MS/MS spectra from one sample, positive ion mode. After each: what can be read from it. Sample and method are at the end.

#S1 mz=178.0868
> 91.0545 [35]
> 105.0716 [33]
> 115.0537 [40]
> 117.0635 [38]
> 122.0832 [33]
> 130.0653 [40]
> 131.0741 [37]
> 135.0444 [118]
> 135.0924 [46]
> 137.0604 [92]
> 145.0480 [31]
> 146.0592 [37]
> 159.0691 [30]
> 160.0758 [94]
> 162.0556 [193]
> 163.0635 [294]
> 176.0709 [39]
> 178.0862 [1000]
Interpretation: Composition C10H12NO2+; not identified further. Confidence 0.98. It comes off at 0.4 min.
Assigned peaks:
  91.0545 = C7H7+ loss of C3H5NO2
  115.0537 = C9H7+ loss of CH5NO2
  130.0653 = C9H8N+ loss of CH4O2
  131.0741 = C9H9N+•
  135.0444 = C8H7O2+ loss of C2H5N
  137.0604 = C8H9O2+ loss of C2H3N
  159.0691 = C10H9NO+•
  160.0758 = C10H10NO+ loss of H2O
  162.0556 = C9H8NO2+ loss of CH4
  163.0635 = C9H9NO2+•
  178.0862 = precursor

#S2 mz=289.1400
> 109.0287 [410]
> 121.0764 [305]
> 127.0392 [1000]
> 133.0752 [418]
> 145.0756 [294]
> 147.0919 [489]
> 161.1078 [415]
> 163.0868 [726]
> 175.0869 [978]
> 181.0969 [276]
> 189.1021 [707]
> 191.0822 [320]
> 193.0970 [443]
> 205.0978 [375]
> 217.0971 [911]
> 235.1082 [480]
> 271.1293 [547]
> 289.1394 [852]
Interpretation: Ion C12H21N2O6+, likely [M+H]+ of C12H20N2O6; structure open. Likely class: Diazines. Confidence 0.98. It comes off at 0.3 min.
Assigned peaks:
  109.0287 = C6H5O2+ loss of C6H16N2O4
  121.0764 = C7H9N2+ loss of C5H12O6
  127.0392 = C6H7O3+ loss of C6H14N2O3
  145.0756 = C9H9N2+ loss of C3H12O6
  147.0919 = C9H11N2+ loss of C3H10O6
  161.1078 = C10H13N2+ loss of C2H8O6
  163.0868 = C9H11N2O+ loss of C3H10O5
  175.0869 = C10H11N2O+ loss of C2H10O5
  181.0969 = C9H13N2O2+ loss of C3H8O4
  189.1021 = C11H13N2O+ loss of CH8O5
  191.0822 = C10H11N2O2+ loss of C2H10O4
  193.0970 = C10H13N2O2+ loss of C2H8O4
  205.0978 = C11H13N2O2+ loss of CH8O4
  217.0971 = C12H13N2O2+ loss of H8O4
  235.1082 = C12H15N2O3+ loss of 3 H2O
  271.1293 = C12H19N2O5+ loss of H2O
  289.1394 = precursor
Possible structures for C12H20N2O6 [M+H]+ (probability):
  4-[6-(2,3,4-trihydroxybutyl)pyrazin-2-yl]butane-1,2,3-triol, OCC(O)C(O)Cc1cncc(CC(O)C(O)CO)n1, p=0.09
  4-[5-(2,3,4-trihydroxybutyl)pyrazin-2-yl]butane-1,2,3-triol, OCC(O)C(O)Cc1cnc(CC(O)C(O)CO)cn1 (in silico), p=0.06
  not listed, p=0.85

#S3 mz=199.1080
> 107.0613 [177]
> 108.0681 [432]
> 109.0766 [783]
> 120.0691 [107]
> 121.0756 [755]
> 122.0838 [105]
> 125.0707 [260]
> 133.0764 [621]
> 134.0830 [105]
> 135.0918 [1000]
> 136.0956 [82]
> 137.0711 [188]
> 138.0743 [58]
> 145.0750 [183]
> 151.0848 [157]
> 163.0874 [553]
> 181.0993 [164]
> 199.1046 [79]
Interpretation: Ion C9H15N2O3+, likely [M+H]+ of C9H14N2O3; structure open. Likely class: Diazines. Confidence 1.00. It comes off at 0.5 min.
Assigned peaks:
  107.0613 = C6H7N2+ loss of C3H8O3
  108.0681 = C6H8N2+•
  109.0766 = C6H9N2+ loss of C3H6O3
  120.0691 = C7H8N2+•
  121.0756 = C7H9N2+ loss of C2H6O3
  122.0838 = C7H10N2+•
  125.0707 = C6H9N2O+ loss of C3H6O2
  133.0764 = C8H9N2+ loss of CH6O3
  135.0918 = C8H11N2+ loss of CH2O2 + H2O
  137.0711 = C7H9N2O+ loss of C2H6O2
  163.0874 = C9H11N2O+ loss of 2 H2O
Possible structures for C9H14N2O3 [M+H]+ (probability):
  2-Methyl-3-(2',3',4'-trihydroxybutyl)pyrazine, Cc1nccnc1CC(O)C(O)CO, p=0.36
  4-(6-methylpyrazin-2-yl)butane-1,2,3-triol, Cc1cncc(CC(O)C(O)CO)n1, p=0.17
  not listed, p=0.47

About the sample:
Source given for the study: food metagenome
Acquired on: maXis
Sample: method: C18 reverse phase UHPLC, ESI positive, Bruker maXis impact HD; extract: ethanol-water (19:1); setting: solid material, frozen; material: Ice_cream_NFS
Study: GFOP - Food - Beverage - Data set 1
